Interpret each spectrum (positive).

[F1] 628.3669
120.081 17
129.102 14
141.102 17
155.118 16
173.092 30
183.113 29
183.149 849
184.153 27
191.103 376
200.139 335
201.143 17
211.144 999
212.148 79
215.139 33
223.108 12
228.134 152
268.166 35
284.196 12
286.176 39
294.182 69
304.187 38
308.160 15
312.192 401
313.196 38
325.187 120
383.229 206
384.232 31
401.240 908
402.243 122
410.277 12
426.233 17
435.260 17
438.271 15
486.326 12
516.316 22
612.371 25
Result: No annotation. Eluted at 2.6 min.

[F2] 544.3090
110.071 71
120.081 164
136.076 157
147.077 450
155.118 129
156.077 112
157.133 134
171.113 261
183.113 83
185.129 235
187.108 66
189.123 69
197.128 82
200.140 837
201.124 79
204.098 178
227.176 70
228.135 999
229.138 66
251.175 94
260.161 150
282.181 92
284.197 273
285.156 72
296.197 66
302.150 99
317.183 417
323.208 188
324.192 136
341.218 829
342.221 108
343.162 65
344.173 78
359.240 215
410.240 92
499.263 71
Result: C23H42N7O8+; most likely C23H41N7O8 as [M+H]+. No structure assigned. Eluted at 2.6 min.

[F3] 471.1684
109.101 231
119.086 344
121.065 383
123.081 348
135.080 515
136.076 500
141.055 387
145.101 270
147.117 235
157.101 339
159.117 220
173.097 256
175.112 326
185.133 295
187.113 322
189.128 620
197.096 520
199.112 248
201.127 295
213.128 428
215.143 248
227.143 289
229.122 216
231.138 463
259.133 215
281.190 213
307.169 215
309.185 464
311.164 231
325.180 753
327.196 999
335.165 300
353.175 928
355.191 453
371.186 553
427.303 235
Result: C22H31O9S+; most likely C22H30O9S as [M+H]+. No structure assigned. This ion alone may not settle the call. Eluted at 2.7 min.

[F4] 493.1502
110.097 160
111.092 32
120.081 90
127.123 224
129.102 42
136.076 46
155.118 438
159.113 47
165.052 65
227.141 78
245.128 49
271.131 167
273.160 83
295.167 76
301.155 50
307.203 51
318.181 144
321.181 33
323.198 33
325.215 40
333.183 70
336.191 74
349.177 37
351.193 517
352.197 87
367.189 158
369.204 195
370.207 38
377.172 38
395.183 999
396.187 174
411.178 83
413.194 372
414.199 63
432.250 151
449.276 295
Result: C22H30NaO9S+; most likely C22H30O9S as [M+Na]+. No structure assigned. Eluted at 2.7 min.

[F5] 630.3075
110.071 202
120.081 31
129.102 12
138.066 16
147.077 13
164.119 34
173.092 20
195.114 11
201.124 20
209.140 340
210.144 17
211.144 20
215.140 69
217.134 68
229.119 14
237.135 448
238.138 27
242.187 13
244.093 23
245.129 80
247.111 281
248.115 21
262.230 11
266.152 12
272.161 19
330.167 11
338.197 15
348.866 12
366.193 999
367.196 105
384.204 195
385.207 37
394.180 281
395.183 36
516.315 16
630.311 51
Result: Fragment formulas: 245.129 C14H17N2O2+, 237.135 C11H17N4O2+, 209.140 C10H17N4O+, 110.071 C5H8N3+. C30H44N7O6S+; most likely C30H43N7O6S as [M+H]+. No structure assigned. Eluted at 2.7 min.
Structure candidates for C30H43N7O6S [M+H]+, most likely first: CSCCC(NC(=O)C1CCCN1C(=O)C(Cc1ccccc1)NC(=O)C(NC(=O)C(N)Cc1cnc[nH]1)C(C)C)C(=O)O (in silico), p=17% | none of these, p=83%

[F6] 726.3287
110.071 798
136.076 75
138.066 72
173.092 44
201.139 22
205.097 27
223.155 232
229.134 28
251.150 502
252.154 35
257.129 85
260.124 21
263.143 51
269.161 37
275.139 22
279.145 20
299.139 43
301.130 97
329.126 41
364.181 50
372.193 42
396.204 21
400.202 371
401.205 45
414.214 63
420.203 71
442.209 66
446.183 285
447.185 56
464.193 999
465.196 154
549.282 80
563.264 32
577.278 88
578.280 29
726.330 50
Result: C35H48N7O8S+; most likely C35H47N7O8S as [M+H]+. No structure assigned. Class: Polypeptides. Eluted at 2.7 min.

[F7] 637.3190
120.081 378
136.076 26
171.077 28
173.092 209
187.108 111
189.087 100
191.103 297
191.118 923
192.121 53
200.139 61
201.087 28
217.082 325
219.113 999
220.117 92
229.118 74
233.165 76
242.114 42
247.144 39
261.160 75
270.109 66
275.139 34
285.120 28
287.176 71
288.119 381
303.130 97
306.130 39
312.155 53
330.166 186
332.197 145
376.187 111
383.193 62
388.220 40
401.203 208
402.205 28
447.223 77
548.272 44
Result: Fragments: 288.119 C11H18N3O6+, 219.113 C12H15N2O2+, 191.118 C11H15N2O+, 120.081 C8H10N+. C29H45N6O10+; most likely C29H44N6O10 as [M+H]+. No structure assigned. Eluted at 2.8 min.

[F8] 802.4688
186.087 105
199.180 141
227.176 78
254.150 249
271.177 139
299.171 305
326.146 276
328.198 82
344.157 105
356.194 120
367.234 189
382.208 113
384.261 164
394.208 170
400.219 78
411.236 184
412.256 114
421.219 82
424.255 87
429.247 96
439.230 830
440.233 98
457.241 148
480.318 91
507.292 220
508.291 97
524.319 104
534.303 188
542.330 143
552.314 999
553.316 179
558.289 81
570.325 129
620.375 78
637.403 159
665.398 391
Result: No confident match or formula. Eluted at 2.8 min.

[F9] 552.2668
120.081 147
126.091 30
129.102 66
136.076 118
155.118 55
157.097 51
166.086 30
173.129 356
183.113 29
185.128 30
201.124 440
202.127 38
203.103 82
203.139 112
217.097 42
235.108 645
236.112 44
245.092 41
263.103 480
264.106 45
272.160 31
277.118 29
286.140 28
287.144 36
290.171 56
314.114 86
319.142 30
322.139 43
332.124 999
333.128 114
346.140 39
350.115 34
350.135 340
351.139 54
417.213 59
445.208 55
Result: Assigned ions: 332.124 C16H18N3O5+, 235.108 C12H15N2O3+. C25H38N5O9+; most likely C25H37N5O9 as [M+H]+. No structure assigned. Eluted at 2.9 min.

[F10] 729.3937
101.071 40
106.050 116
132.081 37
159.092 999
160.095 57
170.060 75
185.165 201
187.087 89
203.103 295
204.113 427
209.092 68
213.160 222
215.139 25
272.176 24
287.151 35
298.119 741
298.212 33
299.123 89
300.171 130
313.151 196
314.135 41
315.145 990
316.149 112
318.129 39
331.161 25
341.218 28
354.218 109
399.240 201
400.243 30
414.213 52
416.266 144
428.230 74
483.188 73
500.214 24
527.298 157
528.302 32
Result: C35H53N8O9+; most likely C35H52N8O9 as [M+H]+. No structure assigned. Eluted at 3.0 min.

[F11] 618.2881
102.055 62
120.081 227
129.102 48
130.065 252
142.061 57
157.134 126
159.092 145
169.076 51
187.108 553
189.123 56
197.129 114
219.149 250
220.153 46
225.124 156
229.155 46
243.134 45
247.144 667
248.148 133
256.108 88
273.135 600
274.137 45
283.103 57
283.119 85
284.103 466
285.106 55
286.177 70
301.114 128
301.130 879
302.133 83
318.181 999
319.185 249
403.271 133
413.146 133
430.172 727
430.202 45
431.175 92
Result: Fragments: 430.172 C20H24N5O6+, 318.181 C17H24N3O3+, 247.144 C14H19N2O2+. C28H40N7O9+; most likely C28H39N7O9 as [M+H]+. No structure assigned. Eluted at 3.0 min.

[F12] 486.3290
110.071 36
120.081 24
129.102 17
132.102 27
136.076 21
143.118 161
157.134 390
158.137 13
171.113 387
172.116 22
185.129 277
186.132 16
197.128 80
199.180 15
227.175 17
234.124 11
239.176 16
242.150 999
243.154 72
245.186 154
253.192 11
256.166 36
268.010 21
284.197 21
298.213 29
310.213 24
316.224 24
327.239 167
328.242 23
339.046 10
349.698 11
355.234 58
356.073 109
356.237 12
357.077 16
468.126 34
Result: C23H44N5O6+; most likely C23H43N5O6 as [M+H]+. No structure assigned. Eluted at 3.1 min.

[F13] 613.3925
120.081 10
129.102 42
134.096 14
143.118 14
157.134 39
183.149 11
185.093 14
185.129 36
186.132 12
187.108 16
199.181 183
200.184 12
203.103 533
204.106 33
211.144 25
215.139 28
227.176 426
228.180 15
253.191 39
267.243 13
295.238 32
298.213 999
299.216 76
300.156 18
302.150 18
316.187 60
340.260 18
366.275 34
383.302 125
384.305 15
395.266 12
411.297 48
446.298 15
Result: C29H53N6O8+; most likely C29H52N6O8 as [M+H]+. No structure assigned. Class: Polypeptides. Eluted at 3.1 min.

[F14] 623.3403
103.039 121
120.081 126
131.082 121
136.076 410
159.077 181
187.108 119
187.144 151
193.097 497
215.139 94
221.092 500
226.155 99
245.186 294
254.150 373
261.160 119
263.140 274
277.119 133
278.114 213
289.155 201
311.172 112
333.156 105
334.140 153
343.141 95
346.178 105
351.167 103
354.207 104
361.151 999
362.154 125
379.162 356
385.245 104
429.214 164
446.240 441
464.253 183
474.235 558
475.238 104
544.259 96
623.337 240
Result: Fragments: 474.235 C23H32N5O6+, 221.092 C11H13N2O3+. C29H47N6O9+; most likely C29H46N6O9 as [M+H]+. No structure assigned. Eluted at 3.1 min.

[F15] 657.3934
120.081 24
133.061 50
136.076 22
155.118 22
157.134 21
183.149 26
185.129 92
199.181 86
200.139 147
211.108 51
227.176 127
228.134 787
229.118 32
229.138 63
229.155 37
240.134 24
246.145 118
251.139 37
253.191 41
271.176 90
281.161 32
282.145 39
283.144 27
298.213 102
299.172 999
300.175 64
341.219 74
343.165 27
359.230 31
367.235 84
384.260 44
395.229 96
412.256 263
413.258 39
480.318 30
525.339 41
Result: Peaks explained: 299.172 C13H23N4O4+, 228.134 C10H18N3O3+, 227.176 C12H23N2O2+, 200.139 C9H18N3O2+. C29H53N8O9+; most likely C29H52N8O9 as [M+H]+. No structure assigned. Class: Carboxylic acids and derivatives. Eluted at 3.1 min.

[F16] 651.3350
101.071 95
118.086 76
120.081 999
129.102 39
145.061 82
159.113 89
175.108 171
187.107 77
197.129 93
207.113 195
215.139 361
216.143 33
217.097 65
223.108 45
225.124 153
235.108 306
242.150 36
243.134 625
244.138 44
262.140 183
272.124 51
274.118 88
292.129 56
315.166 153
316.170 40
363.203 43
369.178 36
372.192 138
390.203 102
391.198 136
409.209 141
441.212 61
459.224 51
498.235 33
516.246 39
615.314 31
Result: Fragment formulas: 243.134 C11H19N2O4+, 235.108 C12H15N2O3+, 215.139 C10H19N2O3+, 120.081 C8H10N+. C30H47N6O10+; most likely C30H46N6O10 as [M+H]+. No structure assigned. Eluted at 3.3 min.

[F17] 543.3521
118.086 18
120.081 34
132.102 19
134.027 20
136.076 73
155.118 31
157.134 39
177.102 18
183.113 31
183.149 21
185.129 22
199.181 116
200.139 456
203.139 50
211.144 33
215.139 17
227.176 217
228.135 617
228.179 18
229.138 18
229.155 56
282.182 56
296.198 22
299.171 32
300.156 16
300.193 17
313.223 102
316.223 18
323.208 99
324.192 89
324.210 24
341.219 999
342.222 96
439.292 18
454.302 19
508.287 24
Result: Unknown. Eluted at 3.3 min.

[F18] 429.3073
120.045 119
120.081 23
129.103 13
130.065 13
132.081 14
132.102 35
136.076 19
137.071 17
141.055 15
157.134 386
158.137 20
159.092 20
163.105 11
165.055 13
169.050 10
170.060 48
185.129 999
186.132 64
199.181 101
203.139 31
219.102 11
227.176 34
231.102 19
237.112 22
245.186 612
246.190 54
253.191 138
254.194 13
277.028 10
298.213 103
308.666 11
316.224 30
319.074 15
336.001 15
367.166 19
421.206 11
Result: C21H41N4O5+; most likely C21H40N4O5 as [M+H]+. No structure assigned. Eluted at 3.3 min.

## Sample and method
Organism: Mitsuaria sp. BK045
Instrument: Q Exactive
Preparation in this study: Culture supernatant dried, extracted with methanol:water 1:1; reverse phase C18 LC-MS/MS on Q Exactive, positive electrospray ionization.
Strain: Mitsuaria sp. BK045
Extract: methanol-water (1:1)
Material: culture supernatant
Medium: R2A
Method: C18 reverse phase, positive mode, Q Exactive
Dataset: Populus trees 153 microbial isolates
MassIVE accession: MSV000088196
